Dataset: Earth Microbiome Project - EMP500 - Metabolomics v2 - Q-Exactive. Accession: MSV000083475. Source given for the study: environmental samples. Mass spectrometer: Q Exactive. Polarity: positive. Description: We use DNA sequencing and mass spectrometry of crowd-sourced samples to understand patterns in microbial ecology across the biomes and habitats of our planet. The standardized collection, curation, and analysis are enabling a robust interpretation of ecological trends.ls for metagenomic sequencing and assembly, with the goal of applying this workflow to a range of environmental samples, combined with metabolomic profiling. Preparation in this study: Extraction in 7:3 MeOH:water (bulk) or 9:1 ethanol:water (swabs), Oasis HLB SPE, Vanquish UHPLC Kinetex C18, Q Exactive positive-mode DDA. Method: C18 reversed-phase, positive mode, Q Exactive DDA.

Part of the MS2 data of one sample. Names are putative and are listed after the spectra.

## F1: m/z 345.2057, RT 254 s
55.0547: 387 [C4H7+], 67.0546: 366 [C5H7+], 69.0702: 750 [C5H9+], 81.0700: 796 [C6H9+], 83.0856: 485 [C6H11+]
93.0699: 411 [C7H9+], 95.0855: 999 [C7H11+], 97.1012: 407 [C7H13+], 107.0855: 400 [C8H11+], 109.1012: 592 [C8H13+]
119.0855: 377 [C9H11+], 121.0648: 955 [C8H9O+], 121.1012: 488, 123.1167: 337, 133.1012: 376
135.0804: 614, 135.1167: 444, 147.0804: 666 [C10H11O+], 147.1167: 337, 161.0961: 662 [C11H13O+]
327.1960: 623 [C21H27O3+], 345.2066: 483 [C21H29O4+ precursor]
## F2: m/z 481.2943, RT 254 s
71.0494: 145 [C4H7O+], 93.0699: 142 [C7H9+], 95.0856: 167 [C7H11+], 107.0855: 180 [C8H11+], 109.0648: 141 [C7H9O+]
111.0805: 125 [C7H11O+], 119.0856: 150 [C9H11+], 121.1012: 153, 133.1010: 160, 135.0804: 264
137.0961: 124 [C9H13O+], 139.0753: 885 [C8H11O2+], 145.1012: 172, 149.0960: 213 [C10H13O+], 157.1013: 124
159.1170: 119, 171.1166: 129 [C13H15+], 173.1320: 128, 175.1117: 118 [C12H15O+], 199.1116: 117 [C14H15O+]
463.2870: 198, 481.2975: 999 [C30H41O5+ precursor]
## F3: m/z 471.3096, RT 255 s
81.0700: 559 [C6H9+], 93.0699: 493 [C7H9+], 95.0855: 737 [C7H11+], 99.0804: 477, 105.0699: 512 [C8H9+]
107.0855: 999 [C8H11+], 109.1011: 675 [C8H13+], 119.0855: 753 [C9H11+], 121.1011: 654, 131.0856: 543
133.1011: 608, 135.0803: 445, 145.1011: 782, 147.1168: 536, 157.1013: 448
159.1169: 750, 171.1170: 497 [C13H15+], 173.1325: 767, 185.1322: 459, 187.1482: 463 [C14H19+]
281.0994: 678, 453.3093: 430
## F4: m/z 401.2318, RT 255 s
69.0338: 116 [C4H5O+], 81.0700: 77 [C6H9+], 95.0855: 90 [C7H11+], 107.0855: 85 [C8H11+], 119.0854: 87 [C9H11+]
123.0804: 87, 133.1012: 75, 135.0804: 999, 137.0961: 87 [C9H13O+], 145.1011: 102
157.1012: 81, 159.1167: 88, 171.1166: 85 [C13H15+], 173.1324: 74, 187.1481: 104 [C14H19+]
197.1323: 107 [C15H17+], 209.1325: 78 [C16H17+], 225.1638: 115 [C17H21+], 279.1746: 86 [C20H23O+], 337.2160: 128 [C23H29O2+]
383.2209: 253 [C24H31O4+], 401.2324: 205 [C24H33O5+ precursor]
## F5: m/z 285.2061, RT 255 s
67.0546: 153 [C5H7+], 71.0858: 588 [C5H11+], 79.0544: 220 [C6H7+], 81.0700: 175 [C6H9+], 91.0542: 243 [C7H7+]
93.0699: 133 [C7H9+], 95.0855: 272 [C7H11+], 99.0804: 623 [C6H11O+], 105.0699: 196 [C8H9+], 107.0855: 999 [C8H11+]
109.1012: 145 [C8H13+], 119.0855: 382 [C9H11+], 121.1011: 153, 127.1117: 202 [C8H15O+], 133.1011: 460
141.1273: 288 [C9H17O+], 147.1168: 196, 151.1117: 169 [C10H15O+], 203.1794: 656 [C15H23+], 221.1899: 128 [C15H25O+]
249.1849: 245 [C16H25O2+], 267.1733: 133
## F6: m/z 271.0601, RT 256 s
131.0491: 77 [C9H7O+], 167.0338: 999 [C8H7O4+], 271.0606: 203 [C15H11O5+ precursor]
## F7: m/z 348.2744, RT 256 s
55.0547: 32, 60.0448: 999 [C2H6NO+], 67.0546: 43 [C5H7+], 69.0702: 58 [C5H9+], 74.0239: 35
79.0544: 65 [C6H7+], 80.0497: 53 [C5H6N+], 81.0700: 86 [C6H9+], 83.0493: 37, 83.0857: 42 [C6H11+]
93.0700: 38, 95.0855: 72 [C7H11+], 97.1011: 34, 107.0854: 33, 121.1011: 34
142.0862: 88 [C7H12NO2+], 156.1017: 39, 276.2320: 45 [C18H30NO+], 294.2427: 118 [C18H32NO2+], 312.2531: 82 [C18H34NO3+]
330.2642: 130 [C18H36NO4+], 348.2752: 517 [C18H38NO5+ precursor]
## F8: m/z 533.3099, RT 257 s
81.0700: 328 [C6H9+], 93.0699: 313 [C7H9+], 95.0854: 345 [C7H11+], 105.0700: 420 [C8H9+], 107.0855: 535 [C8H11+]
109.0649: 344 [C7H9O+], 111.0806: 341 [C7H11O+], 119.0856: 476 [C9H11+], 121.1011: 402, 123.0804: 301
133.1011: 427, 135.0807: 391, 145.1013: 405, 147.1170: 342, 159.1171: 447
161.1325: 316, 163.1115: 304 [C11H15O+], 173.1325: 500, 189.1274: 353 [C13H17O+], 201.1274: 380
515.3069: 422, 533.3060: 999 [C30H45O8+ precursor]
## F9: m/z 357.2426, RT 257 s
81.0700: 161 [C6H9+], 93.0699: 154 [C7H9+], 95.0855: 236 [C7H11+], 107.0855: 196 [C8H11+], 109.1011: 150 [C8H13+]
119.0855: 286 [C9H11+], 121.0647: 160 [C8H9O+], 121.1011: 176, 133.1012: 149, 135.0803: 188
135.1168: 136, 137.0960: 367 [C9H13O+], 145.1011: 205, 147.1167: 168, 157.1011: 145
159.1168: 161, 161.1325: 146, 173.1323: 202, 187.1480: 246 [C14H19+], 321.2205: 161 [C23H29O+]
339.2312: 411 [C23H31O2+], 357.2413: 999 [C23H33O3+ precursor]
## F10: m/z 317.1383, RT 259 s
83.0493: 37, 151.0752: 34, 173.0960: 95 [C12H13O+], 177.0908: 37, 189.0907: 33
201.0908: 37, 211.1115: 92 [C15H15O+], 215.1068: 33, 217.0859: 144 [C13H13O3+], 225.1273: 65 [C16H17O+]
229.1222: 48 [C15H17O2+], 235.1115: 41 [C17H15O+], 239.1065: 208 [C16H15O2+], 241.0857: 58 [C15H13O3+], 253.1222: 144 [C17H17O2+]
255.1014: 171 [C16H15O3+], 257.1169: 201 [C16H17O3+], 269.1169: 42 [C17H17O3+], 271.1327: 314 [C17H19O3+], 281.1172: 102 [C18H17O3+]
299.1277: 999 [C18H19O4+], 317.1386: 460 [C18H21O5+ precursor]
## F11: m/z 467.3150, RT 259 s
81.0700: 516 [C6H9+], 93.0699: 491 [C7H9+], 95.0855: 759 [C7H11+], 105.0699: 439 [C8H9+], 107.0855: 999 [C8H11+]
109.1012: 610 [C8H13+], 119.0855: 899 [C9H11+], 121.1010: 649, 131.0855: 423, 133.1011: 607
145.1010: 772, 147.1167: 569, 157.1012: 458, 159.1169: 648, 161.1324: 543
171.1166: 523 [C13H15+], 173.1323: 650, 185.1324: 474 [C14H17+], 187.1479: 590 [C14H19+], 199.1479: 519 [C15H19+]
201.1638: 436 [C15H21+], 467.3139: 815 [C30H43O4+ precursor]
## F12: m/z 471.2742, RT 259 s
81.0700: 475 [C6H9+], 93.0699: 524 [C7H9+], 95.0855: 613 [C7H11+], 99.0804: 511 [C6H11O+], 105.0698: 388 [C8H9+]
107.0856: 999 [C8H11+], 109.1012: 560 [C8H13+], 119.0855: 607 [C9H11+], 121.1011: 596, 131.0854: 405
133.1011: 596, 135.1168: 404, 145.1011: 617, 147.1168: 703, 157.1011: 402
159.1168: 637, 161.1326: 447, 171.1166: 437 [C13H15+], 173.1324: 721, 185.1325: 396 [C14H17+]
399.2538: 410 [C25H35O4+], 453.3036: 461
## F13: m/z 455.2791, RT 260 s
81.0700: 657 [C6H9+], 93.0699: 535 [C7H9+], 95.0855: 995 [C7H11+], 105.0699: 446 [C8H9+], 107.0855: 999 [C8H11+]
109.1012: 838 [C8H13+], 119.0856: 747 [C9H11+], 121.1012: 680, 123.1167: 428, 133.1012: 671
135.1167: 530, 145.1011: 674, 147.1168: 578, 157.1011: 424, 159.1168: 609
161.1326: 522, 171.1167: 466 [C13H15+], 173.1324: 607, 177.1273: 415 [C12H17O+], 185.1325: 445 [C14H17+]
187.1481: 451 [C14H19+], 437.3143: 453
## F14: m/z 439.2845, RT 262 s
69.0702: 460 [C5H9+], 81.0701: 783 [C6H9+], 93.0699: 637 [C7H9+], 95.0856: 999 [C7H11+], 99.0804: 476
105.0699: 454 [C8H9+], 107.0855: 982 [C8H11+], 109.1012: 802 [C8H13+], 119.0856: 751 [C9H11+], 121.1011: 797
123.1167: 563, 131.0856: 431, 133.1011: 759, 135.0804: 426, 135.1167: 559
145.1012: 634, 147.1168: 684, 157.1013: 478, 159.1168: 679, 171.1168: 485 [C13H15+]
173.1325: 604, 421.2664: 623
## F15: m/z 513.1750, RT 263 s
79.0545: 55 [C6H7+], 81.0702: 79 [C6H9+], 93.0700: 70 [C7H9+], 95.0856: 63 [C7H11+], 97.0647: 55 [C6H9O+]
107.0854: 87 [C8H11+], 109.0648: 54 [C7H9O+], 109.1011: 55 [C8H13+], 119.0857: 77 [C9H11+], 121.1010: 89
133.1011: 69, 135.0803: 55, 145.1013: 69, 149.0962: 61 [C10H13O+], 161.0957: 59 [C11H13O+]
257.0445: 263 [C14H9O5+], 283.0608: 93 [C16H11O5+], 285.0394: 525 [C15H9O6+], 287.0551: 442 [C15H11O6+], 449.1613: 65 [C26H25O7+]
495.1661: 218 [C27H27O9+], 513.1758: 999 [C27H29O10+ precursor]
## F16: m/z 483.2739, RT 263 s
81.0700: 491 [C6H9+], 93.0699: 472 [C7H9+], 95.0855: 781 [C7H11+], 105.0699: 535 [C8H9+], 107.0855: 999 [C8H11+]
109.1013: 521 [C8H13+], 119.0856: 952 [C9H11+], 121.1012: 713, 133.1012: 751, 145.1012: 855
147.1168: 689, 157.1013: 527, 159.1169: 825, 171.1168: 610 [C13H15+], 173.1325: 803
185.1326: 508 [C14H17+], 187.1480: 705 [C14H19+], 199.1484: 442 [C15H19+], 201.1272: 471 [C14H17O+], 201.1636: 606 [C15H21+]
441.2642: 458 [C27H37O5+], 483.2717: 648 [C29H39O6+ precursor]
## F17: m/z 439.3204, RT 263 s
81.0700: 612 [C6H9+], 93.0699: 533 [C7H9+], 95.0855: 855 [C7H11+], 99.0805: 406, 105.0699: 498 [C8H9+]
107.0855: 999 [C8H11+], 109.1012: 642 [C8H13+], 119.0855: 732 [C9H11+], 121.1011: 728, 123.1168: 429
131.0855: 397, 133.1011: 600, 135.1167: 404, 145.1011: 580, 147.1167: 734
159.1168: 761, 161.1325: 488, 171.1167: 433 [C13H15+], 173.1325: 633, 187.1479: 502 [C14H19+]
421.3105: 496 [C29H41O2+], 439.3201: 950 [C29H43O3+ precursor]
## F18: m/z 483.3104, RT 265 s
93.0699: 580 [C7H9+], 95.0855: 805 [C7H11+], 105.0699: 633 [C8H9+], 107.0855: 915 [C8H11+], 109.1011: 621 [C8H13+]
119.0855: 999 [C9H11+], 121.1012: 847, 133.1011: 849, 135.0805: 613, 145.1011: 925
147.1167: 665, 159.1167: 905, 161.0960: 694 [C11H13O+], 161.1325: 569, 171.1167: 862 [C13H15+]
173.1325: 874, 175.1119: 743 [C12H15O+], 187.1118: 632 [C13H15O+], 187.1479: 593 [C14H19+], 189.1273: 770 [C13H17O+]
201.1274: 552 [C14H17O+], 231.1380: 693 [C15H19O2+]
## F19: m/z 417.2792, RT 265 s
81.0700: 114 [C6H9+], 93.0699: 114 [C7H9+], 95.0856: 181 [C7H11+], 105.0699: 141 [C8H9+], 107.0855: 243 [C8H11+]
119.0855: 169 [C9H11+], 121.1011: 160, 131.0854: 107, 133.1011: 151, 145.1012: 184
157.1013: 142, 159.1168: 179, 169.1010: 108 [C13H13+], 171.1167: 154 [C13H15+], 173.1325: 141
175.1117: 126 [C12H15O+], 183.1166: 134 [C14H15+], 199.1118: 217 [C14H15O+], 201.1272: 170 [C14H17O+], 213.1277: 149 [C15H17O+]
399.2673: 207 [C29H35O+], 417.2787: 999 [C29H37O2+ precursor]
## F20: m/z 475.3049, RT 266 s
81.0700: 114 [C6H9+], 93.0699: 105 [C7H9+], 95.0855: 157 [C7H11+], 107.0855: 151 [C8H11+], 109.1012: 161 [C8H13+]
119.0855: 113 [C9H11+], 121.1012: 122, 135.1166: 111, 145.1012: 112, 159.1168: 115
163.1117: 154 [C11H15O+], 177.1274: 407 [C12H17O+], 191.1432: 113 [C13H19O+], 201.1273: 138 [C14H17O+], 217.1224: 999 [C14H17O2+]
271.1692: 230 [C18H23O2+], 273.1851: 129 [C18H25O2+], 391.2624: 108 [C27H35O2+], 409.2724: 168 [C27H37O3+], 421.2711: 127
429.2999: 180 [C27H41O4+], 457.2914: 176

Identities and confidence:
F1 (345.2057): Ion formula C21H29O4+; adduct and structure open. Another ion of the same compound would help confirm this. Estimated probability 0.96.
F2 (481.2943): Ion formula C30H41O5+; adduct and structure open.
F3 (471.3096): Level 3: related to the [M+H]+ ion of a known compound, CC1(C(=O)O)CCC2(C)CCC3(C)C(=C2C1)CC(=O)C1C2(C)CCC(=O)C(C)(C)C2CCC13C, with +O -CH2 (+1.9793 Da). Ion C29H43O5+, neutral C29H42O5. Treat the relationship as a lead only.
F4 (401.2318): Ion formula C24H33O5+; adduct and structure open.
F5 (285.2061): C16H29O4+; most likely C16H28O4 as [M+H]+. No structure assigned.
F6 (271.0601): Ion formula C15H11O5+; adduct and structure open. Estimated probability 1.00.
F7 (348.2744): Ion formula C18H38NO5+; adduct and structure open. Estimated probability 1.00.
F8 (533.3099): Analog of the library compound (CC(C(=O)O)C1CCC2(C)C3C(=O)C=C4C(CCC(=O)C4(C)C)C3(C)CCC12C); mass difference +132.0423, +C5H8O4. Formula C30H44O8, [M+H]+. The link is tentative.
F9 (357.2426): Ion formula C23H33O3+; adduct and structure open. Estimated probability 0.99.
Possible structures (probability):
CC1CC2C(C(O)CC3(C)C2CC(C)C3C(=O)CO)C2(C)CCC(=O)C=C12 as [M+H-H2O]+ 0.09
Calcitroate, C=C1C(=CC=C2CCCC3(C)C2CCC3C(C)CC(=O)O)CC(O)CC1O as [M+H-H2O]+ 0.05
16-Dehydropregnenolone acetate, CC(=O)OC1CCC2(C)C(=CCC3C2CCC2(C)C(C(C)=O)=CCC32)C1 as [M+H]+ 0.03
something else 0.83
F10 (317.1383): C18H21O5+; most likely C18H20O5 as [M+H]+. No structure assigned. Estimated probability 0.82.
Possible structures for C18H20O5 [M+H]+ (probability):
Laurycolactone B, CC1=CC(=O)C2(C)C1=CC(=O)C1(C)C3C(=O)OC(C3C)C(O)C21 0.09
Lentinellic acid, CC1(C)CC2C3OC(=O)C(C(=O)O)=CC3=C3C(=O)CC3(C)C2C1 0.04
something else 0.87
F11 (467.3150): Ion formula C30H43O4+; adduct and structure open. Likely class: Prenol lipids. Estimated probability 1.00.
F12 (471.2742): Ion formula C28H39O6+; adduct and structure open.
F13 (455.2791): Best ion formula, uncertain: C28H39O5+. Estimated probability 0.90.
F14 (439.2845): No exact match. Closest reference: a known compound, CC1(C(=O)O)CCC2(C)CCC3(C)C(=C2C1)CC(=O)C1C2(C)CCC(=O)C(C)(C)C2CCC13C ([M+H]+ 469.3312), shifted by -30.0470 (-C2H6). That gives C28H38O4 ([M+H]+). The formula is firmer than the structure.
F15 (513.1750): Best ion formula, uncertain: C27H29O10+.
F16 (483.2739): Best ion formula, uncertain: C29H39O6+.
F17 (439.3204): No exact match. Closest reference: enoxolone, CC1(C(=O)O)CCC2(C)CCC3(C)C(=CC(=O)C4C5(C)CCC(O)C(C)(C)C5CCC43C)C2C1 ([M+H-H2O]+ 453.3363), shifted by -14.0157 (-CH2). Ion formula C29H43O3+. The formula is firmer than the structure.
F18 (483.3104): Best ion formula, uncertain: C30H43O5+.
F19 (417.2792): Best ion formula, uncertain: C29H37O2+. Estimated probability 0.70.
F20 (475.3049): Best ion formula, uncertain: C28H43O6+. Estimated probability 0.82.
